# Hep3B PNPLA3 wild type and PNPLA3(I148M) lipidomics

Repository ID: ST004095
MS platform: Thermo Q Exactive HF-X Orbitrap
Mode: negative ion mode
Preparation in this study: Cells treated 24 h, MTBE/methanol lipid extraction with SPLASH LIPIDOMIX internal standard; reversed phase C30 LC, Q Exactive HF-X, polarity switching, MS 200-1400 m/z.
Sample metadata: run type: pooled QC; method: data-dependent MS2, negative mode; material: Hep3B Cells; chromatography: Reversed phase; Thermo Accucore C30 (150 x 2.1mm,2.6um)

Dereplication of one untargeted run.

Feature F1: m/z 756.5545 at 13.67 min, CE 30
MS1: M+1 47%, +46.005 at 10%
(281.2485,100) [C18H33O2-] (295.2640,56) [C19H35O2-] (267.2333,17) [C17H31O2-] (302.8257,17) (701.9025,9) (309.2799,6) [C20H37O2-] (196.0371,6) [C5H11NO5P-] (457.3938,5)
(434.7581,5) (429.1559,5) (632.4078,5) (113.8969,5) (701.8283,4) (53.0017,4)
Assignment: Level 3: PE 18:1_19:1 | C42H80NO8P | [M-H]-. Chain lengths come from the fragments; sn-positions and double-bond positions are open.

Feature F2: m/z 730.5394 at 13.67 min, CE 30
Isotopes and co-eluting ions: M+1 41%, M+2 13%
(281.2484,100) [C18H33O2-] (269.2486,35) [C17H33O2-] (267.2326,24) [C17H31O2-] (283.2648,9) [C18H35O2-] (140.0110,5) [C2H7NO4P-] (302.8241,5) (196.0374,4) (295.2639,3)
(701.8174,2) (279.2525,2)
Assignment: PE 17:0_18:1, C40H78NO8P, [M-H]-; phosphatidylethanolamine by its class-specific fragments. Double-bond positions are not determined.

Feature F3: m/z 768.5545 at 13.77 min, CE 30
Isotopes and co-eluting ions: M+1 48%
(305.2484,100) [C20H33O2-] (283.2641,42) [C18H35O2-] (140.0106,5) (302.8333,4) (196.0373,3)
Assignment: Lipid: PE 18:0_20:3 (C43H80NO8P, [M-H]-).

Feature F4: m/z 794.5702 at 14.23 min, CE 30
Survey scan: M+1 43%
(331.2640,100) [C22H35O2-] (283.2637,46) [C18H35O2-] (302.8213,13) (62.0729,9) (305.2485,8) [C20H33O2-] (302.8417,8) (377.3956,6) (638.9533,6)
(751.2111,6) (104.9035,5) (274.9402,5) (590.2877,5) (635.1198,5) (197.9661,5) (129.1114,5) (58.9894,5)
(79.0907,5)
Assignment: C45H81NO8P-; most likely C45H82NO8P as [M-H]-. No structure assigned. Class: Glycerophospholipids.

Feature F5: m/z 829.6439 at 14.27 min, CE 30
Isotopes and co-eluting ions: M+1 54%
(168.0423,100) [C4H11NO4P-] (769.6222,99) [C44H86N2O6P- (C2H4O2 lost)] (302.8262,34) (78.9579,28) (302.8446,13) (62.0606,12) [C2H8NO-] (554.8935,9) (580.2290,9)
(646.3868,8) (158.9701,8) [CH4O7P-] (93.0156,8) (93.0122,7)
Assignment: SM 40:2;O2, C45H89N2O6P, [M+HCOO]-; sphingomyelin by its class-specific fragments.
